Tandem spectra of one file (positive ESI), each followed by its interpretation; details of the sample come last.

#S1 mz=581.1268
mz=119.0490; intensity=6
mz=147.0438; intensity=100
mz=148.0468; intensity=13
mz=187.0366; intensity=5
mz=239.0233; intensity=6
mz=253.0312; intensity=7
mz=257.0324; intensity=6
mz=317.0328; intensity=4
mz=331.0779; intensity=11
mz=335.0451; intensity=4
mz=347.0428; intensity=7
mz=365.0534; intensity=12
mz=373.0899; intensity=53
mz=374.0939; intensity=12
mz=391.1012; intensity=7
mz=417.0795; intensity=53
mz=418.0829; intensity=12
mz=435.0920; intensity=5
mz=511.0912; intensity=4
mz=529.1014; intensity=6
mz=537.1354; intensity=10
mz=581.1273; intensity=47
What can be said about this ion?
C27H26NaO13+; most likely C27H26O13 as [M+Na]+. No structure assigned. RT 286 s.
Assigned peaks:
581.1273 C27H26NaO13+ precursor
537.1354 C26H26NaO11+ loss of CO2
435.0920 C20H19O11+
331.0779 C15H16NaO7+
317.0328 C6H14NaO13+
253.0312 C9H10NaO7+
187.0366 C9H8NaO3+
147.0438 C9H7O2+
119.0490 C8H7O+
Candidates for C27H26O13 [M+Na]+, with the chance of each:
O=C(O)CC(=O)OCC1OC(OC(=O)C=Cc2ccc(O)cc2)C(O)C(OC(=O)C=Cc2ccc(O)cc2)C1O (in silico) (9%)
O=C(O)CC(=O)OCC1OC(OC(=O)C=Cc2ccc(O)cc2)C(OC(=O)C=Cc2ccc(O)cc2)C(O)C1O (in silico) (6%)
O=C(O)CC(=O)OCC1OC(OC(=O)C=Cc2ccc(O)cc2)C(O)C(O)C1OC(=O)C=Cc1ccc(O)cc1 (in silico) (3%)
something else (82%)

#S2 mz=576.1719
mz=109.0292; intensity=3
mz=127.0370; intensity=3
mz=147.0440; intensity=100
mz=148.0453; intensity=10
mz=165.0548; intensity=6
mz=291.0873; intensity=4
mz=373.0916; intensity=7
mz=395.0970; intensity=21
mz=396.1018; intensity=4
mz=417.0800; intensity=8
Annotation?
C27H30NO13+; most likely C27H26O13 as [M+NH4]+. No structure assigned. RT 293 s.
Assigned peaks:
417.0800 C20H17O10+
395.0970 C18H19O10+
373.0916 C19H17O8+
291.0873 C15H15O6+
165.0548 C9H9O3+
147.0440 C9H7O2+
Candidates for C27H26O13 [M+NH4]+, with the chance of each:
O=C(O)CC(=O)OCC1OC(OC(=O)C=Cc2ccc(O)cc2)C(O)C(OC(=O)C=Cc2ccc(O)cc2)C1O (in silico) (13%)
O=C(O)CC(=O)OCC1OC(OC(=O)C=Cc2ccc(O)cc2)C(OC(=O)C=Cc2ccc(O)cc2)C(O)C1O (in silico) (4%)
something else (83%)

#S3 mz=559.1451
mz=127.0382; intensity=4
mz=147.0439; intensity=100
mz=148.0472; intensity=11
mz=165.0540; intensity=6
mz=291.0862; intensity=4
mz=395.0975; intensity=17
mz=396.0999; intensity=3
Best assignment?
C27H27O13+; most likely C27H26O13 as [M+H]+. No structure assigned. RT 284 s.
Assigned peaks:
395.0975 C18H19O10+
165.0540 C9H9O3+
147.0439 C9H7O2+
127.0382 C6H7O3+
Candidates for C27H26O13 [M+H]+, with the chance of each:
O=C(O)CC(=O)OCC1OC(OC(=O)C=Cc2ccc(O)cc2)C(O)C(OC(=O)C=Cc2ccc(O)cc2)C1O (in silico) (17%)
O=C(O)CC(=O)OCC1OC(OC(=O)C=Cc2ccc(O)cc2)C(OC(=O)C=Cc2ccc(O)cc2)C(O)C1O (in silico) (3%)
something else (80%)

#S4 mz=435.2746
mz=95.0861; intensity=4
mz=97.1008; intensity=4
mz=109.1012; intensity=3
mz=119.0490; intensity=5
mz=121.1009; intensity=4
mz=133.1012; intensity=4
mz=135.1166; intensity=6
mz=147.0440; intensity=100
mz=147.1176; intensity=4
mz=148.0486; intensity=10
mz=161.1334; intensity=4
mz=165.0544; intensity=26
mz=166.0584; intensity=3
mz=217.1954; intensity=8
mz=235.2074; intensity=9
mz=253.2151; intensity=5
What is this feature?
C25H39O6+; most likely C25H38O6 as [M+H]+. No structure assigned. RT 387 s.
Assigned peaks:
253.2151 C16H29O2+
217.1954 C16H25+
165.0544 C9H9O3+
147.1176 C11H15+
147.0440 C9H7O2+
135.1166 C10H15+
133.1012 C10H13+
119.0490 C8H7O+
95.0861 C7H11+

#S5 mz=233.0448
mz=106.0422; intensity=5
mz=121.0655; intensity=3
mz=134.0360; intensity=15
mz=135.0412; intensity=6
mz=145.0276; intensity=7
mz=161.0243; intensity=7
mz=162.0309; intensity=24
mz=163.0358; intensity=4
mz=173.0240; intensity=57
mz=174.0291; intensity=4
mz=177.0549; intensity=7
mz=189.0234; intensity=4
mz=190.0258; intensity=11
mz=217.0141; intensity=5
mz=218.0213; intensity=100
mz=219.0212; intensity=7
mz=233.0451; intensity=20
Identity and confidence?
The ion is C12H9O5+. Class: Coumarins and derivatives. RT 397 s.
Assigned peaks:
233.0451 C12H9O5+ precursor
218.0213 C11H6O5+•
190.0258 C10H6O4+•
177.0549 C10H9O3+ loss of C2O2
162.0309 C9H6O3+•
145.0276 C9H5O2+ loss of C3H4O3
134.0360 C8H6O2+•

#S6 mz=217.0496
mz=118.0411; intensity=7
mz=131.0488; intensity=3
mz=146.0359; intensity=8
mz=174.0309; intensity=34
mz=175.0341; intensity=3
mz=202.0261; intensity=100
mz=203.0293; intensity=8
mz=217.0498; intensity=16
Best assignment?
[M+H]+, C12H8O4, COc1c2ccoc2cc2oc(=O)ccc12, Bergapten [level 2] Could also be Isobergaptene (COc1cc2occc2c2oc(=O)ccc12). Compound class: Phenylpropanoids and polyketides > Coumarins and derivatives. RT 314 s.
Assigned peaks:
217.0498 C12H9O4+ precursor
202.0261 C11H6O4+•
174.0309 C10H6O3+•
131.0488 C9H7O+ loss of C3H2O3

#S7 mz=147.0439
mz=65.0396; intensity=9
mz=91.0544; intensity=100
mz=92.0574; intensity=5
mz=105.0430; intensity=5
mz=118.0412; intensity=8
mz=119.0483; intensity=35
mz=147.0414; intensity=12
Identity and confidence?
The ion is C9H7O2+. Possibly formed in the source. RT 281 s.
Assigned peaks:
119.0483 C8H7O+ loss of CO
91.0544 C7H7+ loss of C2O2

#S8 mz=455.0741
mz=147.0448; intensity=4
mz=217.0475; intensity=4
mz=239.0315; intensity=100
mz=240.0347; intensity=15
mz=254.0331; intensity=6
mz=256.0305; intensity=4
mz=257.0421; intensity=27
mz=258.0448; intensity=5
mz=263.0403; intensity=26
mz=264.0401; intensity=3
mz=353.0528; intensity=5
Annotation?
The ion is C24H16NaO8+. Class: Coumarins and derivatives. RT 312 s.
Assigned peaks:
257.0421 C12H10NaO5+
239.0315 C12H8NaO4+

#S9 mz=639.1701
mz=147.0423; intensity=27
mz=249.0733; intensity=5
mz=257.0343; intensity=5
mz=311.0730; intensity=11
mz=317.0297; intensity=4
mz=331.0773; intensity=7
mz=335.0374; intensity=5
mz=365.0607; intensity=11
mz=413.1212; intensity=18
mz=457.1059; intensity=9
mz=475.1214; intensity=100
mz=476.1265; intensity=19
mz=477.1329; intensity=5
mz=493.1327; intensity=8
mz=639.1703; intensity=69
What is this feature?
C30H32NaO14+; most likely C30H32O14 as [M+Na]+. No structure assigned. RT 293 s.
Assigned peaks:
639.1703 C30H32NaO14+ precursor
335.0374 C13H12NaO9+
331.0773 C15H16NaO7+
317.0297 C15H9O8+
311.0730 C12H16NaO8+
249.0733 C11H14NaO5+
147.0423 C7H8NaO2+

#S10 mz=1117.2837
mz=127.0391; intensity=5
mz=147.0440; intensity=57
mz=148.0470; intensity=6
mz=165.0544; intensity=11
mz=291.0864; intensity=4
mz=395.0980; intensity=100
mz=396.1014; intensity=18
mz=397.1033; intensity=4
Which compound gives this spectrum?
C54H53O26+; most likely C27H26O13 as [2M+H]+. No structure assigned. Another ion of the same compound would help confirm this. RT 290 s.
Assigned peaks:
395.0980 C18H19O10+
165.0544 C9H9O3+
147.0440 C9H7O2+
127.0391 C6H7O3+

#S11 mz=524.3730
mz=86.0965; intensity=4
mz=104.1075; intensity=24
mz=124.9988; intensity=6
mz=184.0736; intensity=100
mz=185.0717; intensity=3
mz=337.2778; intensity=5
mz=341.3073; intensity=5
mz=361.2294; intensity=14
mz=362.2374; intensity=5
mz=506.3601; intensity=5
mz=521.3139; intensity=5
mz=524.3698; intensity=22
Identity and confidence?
Fragments are those of a lysophosphatidylcholine. Mass fits LPC 18:0, C26H54NO7P, as [M+H]+. RT 460 s.
Assigned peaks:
524.3698 C26H55NO7P+ precursor
506.3601 C26H53NO6P+ loss of H2O
184.0736 C5H15NO4P+
104.1075 C5H14NO+
86.0965 C5H12N+

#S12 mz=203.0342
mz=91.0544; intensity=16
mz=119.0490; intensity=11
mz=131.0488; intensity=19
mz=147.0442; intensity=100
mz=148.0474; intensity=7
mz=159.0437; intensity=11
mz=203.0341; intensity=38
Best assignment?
The ion is C11H7O4+. Class: Coumarins and derivatives. RT 399 s.
Assigned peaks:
203.0341 C11H7O4+ precursor
159.0437 C10H7O2+ loss of CO2
147.0442 C9H7O2+ loss of C2O2
131.0488 C9H7O+ loss of C2O3
119.0490 C8H7O+ loss of C3O3

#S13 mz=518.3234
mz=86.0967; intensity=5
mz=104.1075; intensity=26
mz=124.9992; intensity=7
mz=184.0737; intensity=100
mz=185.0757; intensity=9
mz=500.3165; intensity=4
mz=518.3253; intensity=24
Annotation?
LPC 18:3, C26H48NO7P, [M+H]+; lysophosphatidylcholine by its class-specific fragments. RT 391 s.
Assigned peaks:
518.3253 C26H49NO7P+ precursor
184.0737 C5H15NO4P+
124.9992 C2H6O4P+
104.1075 C5H14NO+
86.0967 C5H12N+

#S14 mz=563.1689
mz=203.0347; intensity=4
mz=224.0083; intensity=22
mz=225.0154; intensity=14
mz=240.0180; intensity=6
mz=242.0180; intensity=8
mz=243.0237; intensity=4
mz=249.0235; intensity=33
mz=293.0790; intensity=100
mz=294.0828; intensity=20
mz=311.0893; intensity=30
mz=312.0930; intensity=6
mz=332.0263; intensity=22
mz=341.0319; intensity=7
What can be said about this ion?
The ion is C32H28NaO8+. Class: Coumarins and derivatives. RT 400 s.
Assigned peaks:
311.0893 C16H16NaO5+
293.0790 C16H14NaO4+
225.0154 C11H6NaO4+
203.0347 C11H7O4+

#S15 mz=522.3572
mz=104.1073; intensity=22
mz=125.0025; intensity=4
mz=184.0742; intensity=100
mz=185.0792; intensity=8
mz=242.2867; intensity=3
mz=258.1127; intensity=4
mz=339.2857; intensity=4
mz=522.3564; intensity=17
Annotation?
[M+H]+ of LPC 18:1, C26H52NO7P (rule-based lipid annotation). The chain is known only by its carbons and double bonds. RT 432 s.
Assigned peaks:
522.3564 C26H53NO7P+ precursor
184.0742 C5H15NO4P+
104.1073 C5H14NO+

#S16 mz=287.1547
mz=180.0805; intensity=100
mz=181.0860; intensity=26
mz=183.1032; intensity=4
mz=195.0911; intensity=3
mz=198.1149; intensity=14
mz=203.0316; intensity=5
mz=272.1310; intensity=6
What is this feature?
Formula C20H18N2 ([M+H]+), rings plus double bonds: 13. No structure assigned. RT 456 s.
Assigned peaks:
198.1149 C13H14N2+•
180.0805 C13H10N+

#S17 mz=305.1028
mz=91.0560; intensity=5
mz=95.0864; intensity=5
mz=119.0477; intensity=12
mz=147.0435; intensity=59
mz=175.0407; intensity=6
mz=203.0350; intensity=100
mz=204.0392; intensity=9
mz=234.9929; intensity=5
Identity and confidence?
Neutral formula C16H16O6 ([M+H]+); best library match Oxypeucedanin, SMILES CC(C)(O)C(O)COc1c2ccoc2cc2oc(=O)ccc12. Class: Phenylpropanoids and polyketides / Coumarins and derivatives. RT 276 s.
Assigned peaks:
147.0435 C9H7O2+

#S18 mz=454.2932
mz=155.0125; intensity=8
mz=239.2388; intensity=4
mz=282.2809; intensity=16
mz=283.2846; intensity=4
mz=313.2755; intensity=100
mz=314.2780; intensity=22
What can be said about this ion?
lysophosphatidylethanolamine; LPE 16:0; C21H44NO7P; [M+H]+. The spectrum gives chain length, not branching or attachment site. RT 418 s.

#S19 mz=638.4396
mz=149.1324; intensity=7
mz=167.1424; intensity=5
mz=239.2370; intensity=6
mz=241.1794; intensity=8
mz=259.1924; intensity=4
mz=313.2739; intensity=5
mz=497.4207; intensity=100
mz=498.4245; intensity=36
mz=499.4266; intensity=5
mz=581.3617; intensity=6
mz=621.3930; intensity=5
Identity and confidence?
The ion is C32H65NO9P+. Class: Glycerophospholipids. RT 486 s.
Assigned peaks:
497.4207 C30H57O5+
313.2739 C19H37O3+
241.1794 C14H25O3+
239.2370 C16H31O+
167.1424 C11H19O+
149.1324 C11H17+

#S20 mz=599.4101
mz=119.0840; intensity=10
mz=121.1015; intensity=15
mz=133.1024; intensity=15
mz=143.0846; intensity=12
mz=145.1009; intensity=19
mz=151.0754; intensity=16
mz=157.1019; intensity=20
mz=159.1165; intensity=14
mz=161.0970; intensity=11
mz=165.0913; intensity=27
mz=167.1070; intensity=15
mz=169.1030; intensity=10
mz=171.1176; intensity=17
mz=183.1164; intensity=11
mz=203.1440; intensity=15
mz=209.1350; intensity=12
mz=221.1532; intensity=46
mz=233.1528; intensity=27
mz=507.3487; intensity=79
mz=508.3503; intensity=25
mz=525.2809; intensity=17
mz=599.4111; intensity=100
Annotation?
The ion is C40H55O4+. Class: Prenol lipids. RT 410 s.
Assigned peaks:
599.4111 C40H55O4+ precursor
507.3487 C33H47O4+ loss of C7H8
233.1528 C15H21O2+
221.1532 C14H21O2+
203.1440 C14H19O+
183.1164 C14H15+
171.1176 C13H15+
167.1070 C10H15O2+
165.0913 C10H13O2+
161.0970 C11H13O+
159.1165 C12H15+
157.1019 C12H13+
151.0754 C9H11O2+
145.1009 C11H13+
143.0846 C11H11+
121.1015 C9H13+

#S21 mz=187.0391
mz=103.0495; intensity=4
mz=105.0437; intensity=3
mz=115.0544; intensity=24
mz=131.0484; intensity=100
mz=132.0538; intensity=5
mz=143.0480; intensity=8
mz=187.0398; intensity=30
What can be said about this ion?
The ion is C11H7O3+. Class: Coumarins and derivatives. RT 285 s.
Assigned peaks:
187.0398 C11H7O3+ precursor
131.0484 C9H7O+ loss of C2O2
115.0544 C9H7+ loss of C2O3

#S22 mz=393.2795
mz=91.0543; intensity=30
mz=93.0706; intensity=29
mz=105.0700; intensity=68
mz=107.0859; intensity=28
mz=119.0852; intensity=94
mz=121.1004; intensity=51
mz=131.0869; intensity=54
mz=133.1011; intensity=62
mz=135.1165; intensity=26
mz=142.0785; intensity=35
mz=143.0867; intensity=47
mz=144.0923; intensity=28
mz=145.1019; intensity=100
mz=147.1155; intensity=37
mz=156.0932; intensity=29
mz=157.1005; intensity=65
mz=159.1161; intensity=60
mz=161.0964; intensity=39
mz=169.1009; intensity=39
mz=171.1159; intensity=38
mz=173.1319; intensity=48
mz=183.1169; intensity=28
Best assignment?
The ion is best explained as C27H37O2+. RT 486 s.
Assigned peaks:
183.1169 C14H15+
173.1319 C13H17+
171.1159 C13H15+
169.1009 C13H13+
161.0964 C11H13O+
159.1161 C12H15+
157.1005 C12H13+
156.0932 C12H12+•
145.1019 C11H13+
142.0785 C11H10+•
135.1165 C10H15+
133.1011 C10H13+
121.1004 C9H13+
119.0852 C9H11+
107.0859 C8H11+
105.0700 C8H9+
93.0706 C7H9+
91.0543 C7H7+

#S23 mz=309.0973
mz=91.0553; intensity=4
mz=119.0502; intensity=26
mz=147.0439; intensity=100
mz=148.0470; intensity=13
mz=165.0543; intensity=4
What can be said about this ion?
Glucopyranose, 1-O-[(2E)-3-(2-hydroxyphenyl)-1-oxo-2-propen-1-yl]-, C15H18O8, [M+H-H2O]+, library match (level 2). SMILES O=C(C=Cc1ccccc1O)OC1OC(CO)C(O)C(O)C1O Isomers are not excluded. Compound class: Phenylpropanoids and polyketides > Cinnamic acids and derivatives. RT 276 s.
Assigned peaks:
165.0543 C9H9O3+
147.0439 C9H7O2+

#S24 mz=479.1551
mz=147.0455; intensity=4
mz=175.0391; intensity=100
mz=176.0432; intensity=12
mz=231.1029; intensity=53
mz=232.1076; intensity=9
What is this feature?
Unknown. RT 274 s.

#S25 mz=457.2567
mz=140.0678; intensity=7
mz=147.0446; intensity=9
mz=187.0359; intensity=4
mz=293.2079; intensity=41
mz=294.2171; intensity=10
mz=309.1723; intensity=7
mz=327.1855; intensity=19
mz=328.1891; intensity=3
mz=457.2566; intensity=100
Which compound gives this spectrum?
C25H38NaO6+; most likely C25H38O6 as [M+Na]+. No structure assigned. Another ion of the same compound would help confirm this. RT 388 s.
Assigned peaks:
457.2566 C25H38NaO6+ precursor
293.2079 C16H30NaO3+
187.0359 C9H8NaO3+
147.0446 C9H7O2+

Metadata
Source given for the study: food metagenome
MS platform: maXis
Preparation in this study: Standard ethanol extraction; C18 reversed-phase UHPLC; Bruker maXis Impact Q-TOF, positive polarity LC-MS/MS.
Material: curly parsley
Method: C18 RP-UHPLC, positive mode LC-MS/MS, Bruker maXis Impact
Extract: ethanol
Title: GFOP - Food - Plate2 fruit vegetable
Tags: Global FoodOmics, GFOP, Food, fruit, vegetable, microbiome
Repository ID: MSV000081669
